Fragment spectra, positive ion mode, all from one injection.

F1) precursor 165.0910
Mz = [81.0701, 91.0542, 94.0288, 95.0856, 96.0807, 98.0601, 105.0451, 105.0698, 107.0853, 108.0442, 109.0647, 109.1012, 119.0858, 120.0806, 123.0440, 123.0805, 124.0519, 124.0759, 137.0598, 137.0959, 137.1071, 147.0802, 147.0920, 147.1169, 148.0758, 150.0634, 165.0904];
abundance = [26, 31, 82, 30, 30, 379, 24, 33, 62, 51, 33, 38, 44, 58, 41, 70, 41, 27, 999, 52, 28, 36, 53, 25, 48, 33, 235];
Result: The ion is C10H13O2+. tR 152 s.
Structure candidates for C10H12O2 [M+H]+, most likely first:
2-methyl-5-prop-2-enylbenzene-1,4-diol, C=CCc1cc(O)c(C)cc1O: 0.24
Thymoquinone, CC1=CC(=O)C(C(C)C)=CC1=O: 0.07
2-Allyl-4-methoxyphenol, C=CCc1cc(OC)ccc1O: 0.03
something else: 0.66
Assigned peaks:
107.0853 C8H11+ (loss of C2H2O2)
119.0858 C9H11+ (loss of CH2O2)
123.0440 C7H7O2+ (loss of C3H6)
123.0805 C8H11O+ (loss of C2H2O)
137.0598 C8H9O2+ (loss of C2H4)
137.0959 C9H13O+ (loss of CO)
165.0904 C10H13O2+ (precursor)

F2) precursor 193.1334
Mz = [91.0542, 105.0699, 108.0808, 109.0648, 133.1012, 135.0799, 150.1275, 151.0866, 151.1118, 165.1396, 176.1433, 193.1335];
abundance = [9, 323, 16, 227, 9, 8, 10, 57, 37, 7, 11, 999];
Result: Likely formula C11H16N2O ([M+H]+, ion C11H17N2O+). tR 147 s.
Assigned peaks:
105.0699 C8H9+ (loss of C3H8N2O)
108.0808 C7H10N+ (loss of C4H7NO)
109.0648 C7H9O+ (loss of C4H8N2)
151.0866 C8H11N2O+ (loss of C3H6)
151.1118 C10H15O+ (loss of CH2N2)
193.1335 C11H17N2O+ (precursor)

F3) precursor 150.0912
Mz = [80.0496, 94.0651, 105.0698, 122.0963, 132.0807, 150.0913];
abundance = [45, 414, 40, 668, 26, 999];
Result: The ion is C9H12NO+. tR 147 s.
Structure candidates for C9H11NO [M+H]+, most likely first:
4,5,6,7-tetrahydro-2H-isoindole-1-carbaldehyde, O=Cc1[nH]cc2c1CCCC2: 0.07
4,5,6,7-tetrahydro-1H-indole-3-carbaldehyde, O=Cc1c[nH]c2c1CCCC2: 0.05
something else: 0.88
Assigned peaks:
80.0496 C5H6N+ (loss of C4H6O)
94.0651 C6H8N+ (loss of C3H4O)
105.0698 C8H9+ (loss of CH3NO)
122.0963 C8H12N+ (loss of CO)
150.0913 C9H12NO+ (precursor)

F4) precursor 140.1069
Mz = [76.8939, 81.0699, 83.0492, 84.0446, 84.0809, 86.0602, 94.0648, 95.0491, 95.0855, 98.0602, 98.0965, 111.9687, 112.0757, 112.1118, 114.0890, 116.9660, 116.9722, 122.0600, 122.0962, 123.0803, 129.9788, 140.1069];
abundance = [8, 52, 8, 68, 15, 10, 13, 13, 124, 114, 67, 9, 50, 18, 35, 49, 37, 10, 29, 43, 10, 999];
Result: The ion is C8H14NO+. tR 150 s.
Assigned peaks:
81.0699 C6H9+ (loss of C2H5NO)
83.0492 C5H7O+ (loss of C3H7N)
84.0446 C4H6NO+ (loss of C4H8)
84.0809 C5H10N+ (loss of C3H4O)
86.0602 C4H8NO+ (loss of C4H6)
94.0648 C6H8N+ (loss of C2H6O)
95.0491 C6H7O+ (loss of C2H7N)
95.0855 C7H11+ (loss of CH3NO)
98.0602 C5H8NO+ (loss of C3H6)
98.0965 C6H12N+ (loss of C2H2O)
112.0757 C6H10NO+ (loss of C2H4)
112.1118 C7H14N+ (loss of CO)
122.0962 C8H12N+ (loss of H2O)
123.0803 C8H11O+ (loss of NH3)
140.1069 C8H14NO+ (precursor)

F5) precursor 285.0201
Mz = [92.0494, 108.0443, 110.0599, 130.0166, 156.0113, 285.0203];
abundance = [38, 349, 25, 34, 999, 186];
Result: Sulfachloropyridazine, C10H9ClN4O2S, [M+H]+, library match (level 2). SMILES Nc1ccc(S(=O)(=O)Nc2ccc(Cl)nn2)cc1. Class: Benzenoids > Benzene and substituted derivatives. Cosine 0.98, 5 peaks. tR 141 s.
Assigned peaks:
92.0494 C6H6N+
108.0443 C6H6NO+
110.0599 C6H8NO+
130.0166 C4H5ClN3+
156.0113 C6H6NO2S+
285.0203 C10H10ClN4O2S+ (precursor)

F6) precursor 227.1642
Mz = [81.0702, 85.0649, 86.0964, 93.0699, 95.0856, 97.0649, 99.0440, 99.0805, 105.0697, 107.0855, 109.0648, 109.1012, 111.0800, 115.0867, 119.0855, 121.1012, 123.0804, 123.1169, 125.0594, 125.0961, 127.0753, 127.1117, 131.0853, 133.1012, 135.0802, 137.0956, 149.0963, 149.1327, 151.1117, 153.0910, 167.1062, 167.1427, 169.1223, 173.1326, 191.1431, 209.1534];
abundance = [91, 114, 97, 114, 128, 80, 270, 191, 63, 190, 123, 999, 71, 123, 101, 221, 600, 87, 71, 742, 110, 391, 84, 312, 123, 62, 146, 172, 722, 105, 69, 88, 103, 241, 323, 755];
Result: Likely formula C13H22O3 ([M+H]+, ion C13H23O3+). tR 145 s.
Structure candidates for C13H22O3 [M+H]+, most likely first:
6,6-dimethyl-2,5,10-undecanetrione, CC(=O)CCCC(C)(C)C(=O)CCC(C)=O: 0.19
something else: 0.81
Assigned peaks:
81.0702 C6H9+
85.0649 C5H9O+
93.0699 C7H9+
95.0856 C7H11+
97.0649 C6H9O+
99.0440 C5H7O2+
99.0805 C6H11O+
105.0697 C8H9+
107.0855 C8H11+
109.0648 C7H9O+
109.1012 C8H13+
111.0800 C7H11O+
119.0855 C9H11+
121.1012 C9H13+
123.0804 C8H11O+
123.1169 C9H15+
125.0594 C7H9O2+
125.0961 C8H13O+
127.0753 C7H11O2+
127.1117 C8H15O+
131.0853 C10H11+ (loss of C3H12O3)
133.1012 C10H13+ (loss of C3H10O3)
137.0956 C9H13O+ (loss of C4H10O2)
149.0963 C10H13O+ (loss of C3H10O2)
149.1327 C11H17+ (loss of C2H6O3)
151.1117 C10H15O+ (loss of C3H8O2)
153.0910 C9H13O2+ (loss of C4H10O)
167.1062 C10H15O2+ (loss of C3H8O)
167.1427 C11H19O+ (loss of C2H4O2)
169.1223 C10H17O2+ (loss of C3H6O)
173.1326 C13H17+ (loss of 3 H2O)
191.1431 C13H19O+ (loss of 2 H2O)
209.1534 C13H21O2+ (loss of H2O)

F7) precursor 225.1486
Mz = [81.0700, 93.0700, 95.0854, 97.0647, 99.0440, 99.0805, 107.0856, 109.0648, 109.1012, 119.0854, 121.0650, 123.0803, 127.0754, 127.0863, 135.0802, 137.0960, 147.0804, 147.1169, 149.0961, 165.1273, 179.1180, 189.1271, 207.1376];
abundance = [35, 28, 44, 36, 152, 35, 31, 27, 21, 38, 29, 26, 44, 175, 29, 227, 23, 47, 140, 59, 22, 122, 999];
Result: Likely formula C13H20O3 ([M+H]+, ion C13H21O3+). tR 154 s.
Assigned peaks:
95.0854 C7H11+
99.0440 C5H7O2+
127.0754 C7H11O2+ (loss of C6H10O)
137.0960 C9H13O+ (loss of C4H8O2)
147.1169 C11H15+ (loss of C2H6O3)
149.0961 C10H13O+ (loss of C3H8O2)
165.1273 C11H17O+ (loss of C2H4O2)
189.1271 C13H17O+ (loss of 2 H2O)
207.1376 C13H19O2+ (loss of H2O)

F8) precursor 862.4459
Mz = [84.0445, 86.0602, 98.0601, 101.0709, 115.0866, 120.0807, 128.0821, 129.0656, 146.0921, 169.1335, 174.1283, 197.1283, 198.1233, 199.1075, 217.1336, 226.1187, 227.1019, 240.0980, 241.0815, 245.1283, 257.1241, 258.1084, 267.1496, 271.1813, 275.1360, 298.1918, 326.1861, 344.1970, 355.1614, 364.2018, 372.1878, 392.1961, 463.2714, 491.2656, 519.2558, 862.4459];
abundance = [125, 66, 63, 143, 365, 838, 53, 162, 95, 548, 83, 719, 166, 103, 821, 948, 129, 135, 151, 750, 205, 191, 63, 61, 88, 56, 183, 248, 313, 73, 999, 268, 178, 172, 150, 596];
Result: Likely formula C43H59N9O10 ([M+H]+, ion C43H60N9O10+). tR 152 s.
Structure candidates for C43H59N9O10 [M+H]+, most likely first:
CC(C)C(N)C(=O)N1CCCC1C(=O)NC(Cc1ccccc1)C(=O)NC(Cc1ccccc1)C(=O)N1CCCC1C(=O)NC(CCC(N)=O)C(=O)NC(CCC(N)=O)C(=O)O (in silico): 0.21
something else: 0.79
Assigned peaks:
84.0445 C4H6NO+
86.0602 C4H8NO+
98.0601 C5H8NO+
101.0709 C4H9N2O+
115.0866 C5H11N2O+
120.0807 C8H10N+
128.0821 C5H10N3O+
129.0656 C5H9N2O2+
146.0921 C5H12N3O2+
169.1335 C9H17N2O+
174.1283 C12H16N+
197.1283 C10H17N2O2+
198.1233 C9H16N3O2+
199.1075 C9H15N2O3+
217.1336 C13H17N2O+
226.1187 C10H16N3O3+
227.1019 C10H15N2O4+
241.0815 C10H13N2O5+
245.1283 C14H17N2O2+
267.1496 C17H19N2O+
271.1813 C17H23N2O+
298.1918 C18H24N3O+
326.1861 C19H24N3O2+
344.1970 C19H26N3O3+
364.2018 C22H26N3O2+
862.4459 C43H60N9O10+ (precursor)

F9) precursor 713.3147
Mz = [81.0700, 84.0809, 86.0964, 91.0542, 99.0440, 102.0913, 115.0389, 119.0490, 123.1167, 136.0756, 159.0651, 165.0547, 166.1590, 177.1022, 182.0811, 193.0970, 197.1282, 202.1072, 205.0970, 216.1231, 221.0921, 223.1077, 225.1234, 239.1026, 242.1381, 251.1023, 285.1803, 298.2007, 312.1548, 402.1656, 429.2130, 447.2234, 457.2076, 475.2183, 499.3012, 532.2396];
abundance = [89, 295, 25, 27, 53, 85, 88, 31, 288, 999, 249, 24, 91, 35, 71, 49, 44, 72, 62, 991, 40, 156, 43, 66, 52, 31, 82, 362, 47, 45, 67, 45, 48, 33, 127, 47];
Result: Likely formula C34H44N6O11 ([M+H]+, ion C34H45N6O11+). Class: Polypeptides. tR 146 s.
Structure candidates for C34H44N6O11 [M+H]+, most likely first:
CC(C)CC(NC(=O)C1CCC(=O)N1)C(=O)NC(CO)C(=O)NC(Cc1ccc(O)cc1)C(=O)NCC(=O)NC(Cc1ccc(O)cc1)C(=O)O (in silico): 0.14
CCC(C)C(NC(=O)C1CCC(=O)N1)C(=O)NC(CO)C(=O)NC(Cc1ccc(O)cc1)C(=O)NCC(=O)NC(Cc1ccc(O)cc1)C(=O)O (in silico): 0.04
something else: 0.82
Assigned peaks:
81.0700 C6H9+
84.0809 C5H10N+
99.0440 C5H7O2+
102.0913 C5H12NO+
115.0389 C5H7O3+
123.1167 C9H15+
136.0756 C8H10NO+
159.0651 C7H11O4+
166.1590 C11H20N+
182.0811 C9H12NO3+
193.0970 C10H13N2O2+
197.1282 C10H17N2O2+
202.1072 C9H16NO4+
205.0970 C11H13N2O2+
223.1077 C11H15N2O3+
225.1234 C11H17N2O3+
242.1381 C12H20NO4+
312.1548 C14H22N3O5+
402.1656 C20H24N3O6+
532.2396 C25H34N5O8+

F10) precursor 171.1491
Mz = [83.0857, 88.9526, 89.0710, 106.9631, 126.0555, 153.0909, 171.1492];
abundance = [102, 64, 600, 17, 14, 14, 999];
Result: Likely formula C9H18N2O ([M+H]+, ion C9H19N2O+). tR 159 s.
Structure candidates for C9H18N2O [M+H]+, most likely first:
2-amino-N-cyclohexylpropanamide, CC(N)C(=O)NC1CCCCC1: 0.14
1-Cyclohexyl-3-ethylurea, CCNC(=O)NC1CCCCC1: 0.06
something else: 0.80
Assigned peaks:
83.0857 C6H11+ (loss of C3H8N2O)
89.0710 C3H9N2O+ (loss of C6H10)
171.1492 C9H19N2O+ (precursor)

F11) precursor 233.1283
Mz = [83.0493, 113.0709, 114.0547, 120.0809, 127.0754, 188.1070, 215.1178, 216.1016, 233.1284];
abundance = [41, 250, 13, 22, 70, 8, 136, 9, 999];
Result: Likely formula C13H16N2O2 ([M+H]+, ion C13H17N2O2+). tR 157 s.
Assigned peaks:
83.0493 C5H7O+
113.0709 C5H9N2O+
114.0547 C5H8NO2+
120.0809 C8H10N+
127.0754 C7H11O2+
215.1178 C13H15N2O+ (loss of H2O)
233.1284 C13H17N2O2+ (precursor)

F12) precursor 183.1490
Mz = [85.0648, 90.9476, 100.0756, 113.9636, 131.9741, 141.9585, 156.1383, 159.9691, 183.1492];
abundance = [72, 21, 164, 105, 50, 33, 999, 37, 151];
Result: Likely formula C10H18N2O ([M+H]+, ion C10H19N2O+). tR 162 s.
Assigned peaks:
85.0648 C5H9O+ (loss of C5H10N2)
100.0756 C5H10NO+ (loss of C5H9N)
156.1383 C9H18NO+ (loss of HCN)
183.1492 C10H19N2O+ (precursor)

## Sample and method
Sample origin: Homo sapiens
Acquired on: Q Exactive
Preparation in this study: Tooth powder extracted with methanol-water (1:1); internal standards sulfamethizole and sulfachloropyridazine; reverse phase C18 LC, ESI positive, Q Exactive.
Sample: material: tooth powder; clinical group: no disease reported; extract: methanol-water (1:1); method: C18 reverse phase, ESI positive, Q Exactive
Dataset: phase2 1000 teeth
Tags: Teeth, Stains
